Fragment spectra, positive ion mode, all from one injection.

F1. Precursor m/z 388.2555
87.0442 [5] = C4H7O2+; 89.0604 [100] = C4H9O2+ (*CCOCCO); 133.0862 [73] = C6H13O3+ (*CCOCCOCCO); 177.1122 [18] = C8H17O4+ (*CCOCCOCCOCCO)
-> Octaethylene glycol, OCCOCCOCCOCCOCCOCCOCCOCCO; C16H34O9, [M+NH4]+. No standard was run. Class: Organooxygen compounds. Confidence 0.91. Elutes at 17.5 min.
Chance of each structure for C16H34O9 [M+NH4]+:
- Octaethylene glycol, OCCOCCOCCOCCOCCOCCOCCOCCO (0.91)
- something else (0.09)

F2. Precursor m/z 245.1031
83.0500 [100] = C5H7O+ (loss of C6H10O5); 113.0603 [11] = C6H9O2+ (loss of C5H8O4); 245.1018 [25] = C11H17O6+ (precursor)
-> Composition C11H17O6+; not identified further. Confidence 0.99. Elutes at 17.5 min.

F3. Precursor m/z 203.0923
55.0554 [6] = C4H7+ (loss of C5H8O5); 71.0500 [4] = C4H7O+ (loss of C5H8O4); 83.0500 [100] = C5H7O+ (loss of C4H8O4); 101.0605 [6] = C5H9O2+ (loss of C4H6O3); 113.0602 [20] = C6H9O2+ (loss of C3H6O3); 143.0703 [5] = C7H11O3+ (loss of C2H4O2); 203.0914 [38] = C9H15O5+ (precursor)
-> Composition C9H15O5+; not identified further. Class: Carboxylic acids and derivatives. Confidence 1.00. Elutes at 17.5 min.

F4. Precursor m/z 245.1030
83.0500 [100] = C5H7O+ (loss of C6H10O5); 113.0606 [12] = C6H9O2+ (loss of C5H8O4); 203.0925 [5] = C9H15O5+ (loss of C2H2O); 217.0762 [4]; 245.1026 [22] = C11H17O6+ (precursor)
-> Composition C11H17O6+; not identified further. Confidence 0.99. Elutes at 17.5 min.

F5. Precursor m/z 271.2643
55.0554 [11] = C4H7+; 57.0710 [51] = C4H9+; 69.0709 [17] = C5H9+; 71.0865 [29] = C5H11+; 83.0864 [18] = C6H11+ (loss of C11H24O2); 85.1019 [15] = C6H13+ (loss of C11H22O2); 97.1020 [11] = C7H13+ (loss of C10H22O2); 103.0760 [36] = C5H11O2+ (loss of C12H24); 117.0914 [22] = C6H13O2+ (loss of C11H22); 271.2631 [100] = C17H35O2+ (precursor)
-> C17H35O2+; most likely C17H34O2 as [M+H]+. No structure assigned. Class: Fatty Acyls. Confidence 0.99. Elutes at 17.5 min.
Chance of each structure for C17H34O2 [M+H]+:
- Methyl hexadecanoate, CCCCCCCCCCCCCCCC(=O)OC (0.38)
- something else (0.62)

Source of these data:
Organism: Streptomyces coelicolor
MS platform: Diones UltiMate 3000
Study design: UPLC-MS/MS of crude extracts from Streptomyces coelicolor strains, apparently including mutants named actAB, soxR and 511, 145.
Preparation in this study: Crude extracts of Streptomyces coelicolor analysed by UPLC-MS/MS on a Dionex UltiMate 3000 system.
Project: Streptomyces data August 2019
Accession: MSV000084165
